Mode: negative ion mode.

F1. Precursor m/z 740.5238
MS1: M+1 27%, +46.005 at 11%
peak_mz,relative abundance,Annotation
102.0260,559,
140.0107,895,
253.2169,4868,C16H29O2-
255.2331,2654,C16H31O2-
277.2167,9985,C18H29O2-
279.2330,10000,C18H31O2-
281.2476,6245,C18H33O2-
283.2638,3369,C18H35O2-
288.2925,1261,
305.2497,4753,
478.2943,867,C23H45NO7P-
672.4954,1973,C37H71NO7P- (C4H4O lost)
740.5231,3894,C41H75NO8P- (precursor)
Interpretation: Level 3: PE 36:3 | C41H76NO8P | [M-H]-. Retention time: 9.3 min. CE 25.

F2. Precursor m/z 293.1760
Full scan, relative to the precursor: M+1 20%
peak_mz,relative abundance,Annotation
193.1591,751,C13H21O-
220.1464,2118,C14H20O2-•
221.1327,318,
221.1544,7202,C14H21O2- (C3H4O2 lost)
236.1052,10000,C13H16O4-•
249.1859,516,C16H25O2- (CO2 lost)
293.1756,1637,C17H25O4- (precursor)
Interpretation: Likely formula C17H26O4 ([M-H]-, ion C17H25O4-). Retention time: 9.3 min. CE 25.
Possible structures for C17H26O4 [M-H]- (probability): CC(C)(C)C1=CC(O)(CCC(=O)O)C=C(C(C)(C)C)C1=O, p=0.37 | CCOC(=O)C1=CC(O)(C(C)(C)C)C(=O)C(C(C)(C)C)=C1, p=0.04 | (3,5-ditert-butyl-4-hydroxyphenyl) 3-hydroxypropanoate, CC(C)(C)c1cc(OC(=O)CCO)cc(C(C)(C)C)c1O, p=0.04 | not listed, p=0.55

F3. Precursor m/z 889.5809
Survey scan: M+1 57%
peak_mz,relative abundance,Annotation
78.9569,286,
96.9680,153,
152.9947,905,
223.0009,682,C6H8O7P-
241.0116,3279,C6H10O8P-
259.0222,362,C6H12O9P-
281.2486,3076,C18H33O2-
281.2794,147,
297.0383,507,C9H14O9P-
309.2540,83,
309.2801,2798,C20H37O2-
417.2406,1178,C21H38O6P-
445.2717,592,C23H42O6P-
516.2089,108,
579.2942,1092,C27H48O11P-
597.3022,173,
607.3275,542,
629.0649,106,
889.5805,10000,C47H86O13P- (precursor)
Interpretation: Level 3: PI 18:1_20:1 | C47H87O13P | [M-H]-. Retention time: 9.2 min. CE 25.

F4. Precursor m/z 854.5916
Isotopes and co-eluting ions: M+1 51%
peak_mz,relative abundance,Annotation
112.9844,955,
130.9348,583,
168.0423,580,C4H11NO4P-
255.2329,4749,C16H31O2-
279.2330,836,C18H31O2-
281.2490,7017,C18H33O2-
283.2653,2096,
303.2330,5498,C20H31O2-
305.2484,10000,C20H33O2-
331.2650,4702,C22H35O2-
360.3696,654,
500.9172,683,
794.5725,8193,C45H81NO8P- (C2H4O2 lost)
Interpretation: Lipid: PC 38:4 (C46H84NO8P, [M+HCOO]-). Retention time: 9.3 min. CE 25.

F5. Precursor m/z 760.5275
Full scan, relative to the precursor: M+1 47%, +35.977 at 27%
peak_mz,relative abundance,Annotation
150.0152,968,
195.9702,963,
229.1959,1074,C17H25-
253.2172,3572,C16H29O2-
255.2308,1030,
258.0921,996,C18H12NO-
267.2352,903,
281.2485,1282,C18H33O2-
283.2425,4719,C21H31-
327.2325,10000,C22H31O2-
341.7797,943,
432.2878,1440,C22H43NO5P-
450.3007,4221,C29H40NO3-
673.4805,2499,
682.3291,980,
682.4419,972,
700.5316,1294,
734.4993,1077,
760.5274,4238,C44H75NO7P- (precursor)
Interpretation: Likely formula C44H76NO7P ([M-H]-, ion C44H75NO7P-). Class: Glycerophospholipids. Retention time: 9.3 min. CE 25.

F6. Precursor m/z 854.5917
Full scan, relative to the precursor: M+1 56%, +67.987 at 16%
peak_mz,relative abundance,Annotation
112.9841,837,
255.2330,4751,C16H31O2-
277.2175,401,C18H29O2-
279.2326,969,C18H31O2-
281.2195,541,
281.2486,7246,C18H33O2-
305.2490,10000,C20H33O2-
331.2645,3066,C22H35O2-
397.1978,318,
581.3151,328,
794.5705,5400,C45H81NO8P- (C2H4O2 lost)
Interpretation: Level 3: PC 38:4 | C46H84NO8P | [M+HCOO]-. Retention time: 9.1 min. CE 25.

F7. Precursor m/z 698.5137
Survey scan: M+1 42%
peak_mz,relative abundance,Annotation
96.0161,209,
253.1904,391,
253.2172,10000,C16H29O2-
253.2448,261,
281.2481,1046,C18H33O2-
444.2874,281,
462.2993,731,C23H45NO6P-
580.6635,233,
580.7394,287,
691.8472,250,
698.5133,1794,C39H73NO7P- (precursor)
Interpretation: Lipid PE O-34:3 (C39H74NO7P, [M-H]-); chains and positions are not fixed. Retention time: 9.3 min. CE 25.

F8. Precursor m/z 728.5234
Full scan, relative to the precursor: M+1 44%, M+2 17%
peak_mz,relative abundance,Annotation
102.9811,295,
253.2169,1780,C16H29O2-
267.2329,10000,C17H31O2-
281.2193,515,
281.2487,5527,C18H33O2-
295.2661,328,
344.6881,301,
638.6218,312,
728.5261,2512,C40H75NO8P- (precursor)
Interpretation: Likely formula C40H76NO8P ([M-H]-, ion C40H75NO8P-). Class: Glycerophospholipids. Retention time: 9.2 min. CE 25.

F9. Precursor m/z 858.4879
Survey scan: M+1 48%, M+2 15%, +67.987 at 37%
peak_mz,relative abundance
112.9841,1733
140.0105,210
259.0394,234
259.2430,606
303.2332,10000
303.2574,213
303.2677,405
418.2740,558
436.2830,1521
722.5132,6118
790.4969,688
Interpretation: Not annotated. Retention time: 9.2 min. CE 25.

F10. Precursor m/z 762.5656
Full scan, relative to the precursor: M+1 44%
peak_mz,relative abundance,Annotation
78.0614,222,
152.9953,293,
227.2013,289,
253.2172,10000,C16H29O2-
255.2330,533,C16H31O2-
283.2645,539,C18H35O2-
419.2562,470,C21H40O6P-
448.3177,237,
466.3317,734,
675.4946,388,
702.5441,4058,C39H77NO7P- (C2H4O2 lost)
Interpretation: Composition C41H81NO9P-; not identified further. Class: Glycerophospholipids. Retention time: 9.3 min. CE 25.

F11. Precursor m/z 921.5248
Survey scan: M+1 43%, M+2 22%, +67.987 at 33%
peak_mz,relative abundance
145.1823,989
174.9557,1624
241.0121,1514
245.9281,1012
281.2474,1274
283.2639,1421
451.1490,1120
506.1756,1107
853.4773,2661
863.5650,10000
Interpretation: No annotation. Retention time: 9.2 min. CE 25.

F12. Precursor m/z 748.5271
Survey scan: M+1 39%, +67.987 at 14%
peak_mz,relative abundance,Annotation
118.9957,270,
140.0113,273,
147.9870,273,
177.1633,498,
227.2020,276,
229.1964,704,C17H25-
230.7547,280,
255.2320,316,
283.2431,5146,C21H31-
303.2331,9512,C20H31O2-
327.2331,10000,C22H31O2-
329.2478,657,C22H33O2-
333.8631,277,
420.2902,1177,
438.2992,3989,C21H45NO6P-
462.2991,1017,C23H45NO6P-
637.9324,322,
655.1350,281,
688.5436,726,
698.5855,258,
729.1697,263,
748.5279,5610,C43H75NO7P- (precursor)
Interpretation: Likely formula C43H76NO7P ([M-H]-, ion C43H75NO7P-). Class: Glycerophospholipids. Retention time: 9.2 min. CE 25.

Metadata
Instrument: Thermo Q Exactive Orbitrap
Study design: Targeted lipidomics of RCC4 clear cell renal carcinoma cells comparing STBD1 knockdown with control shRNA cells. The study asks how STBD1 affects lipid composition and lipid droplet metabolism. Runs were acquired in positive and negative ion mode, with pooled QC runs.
Method: negative ion mode
Run type: pooled QC
Sample: material: Renal cancer cells (RCC4); chromatography: Reversed phase; ACQUITY UPLC CSH C18 (150 x 2.1mm,1.7um)
Study: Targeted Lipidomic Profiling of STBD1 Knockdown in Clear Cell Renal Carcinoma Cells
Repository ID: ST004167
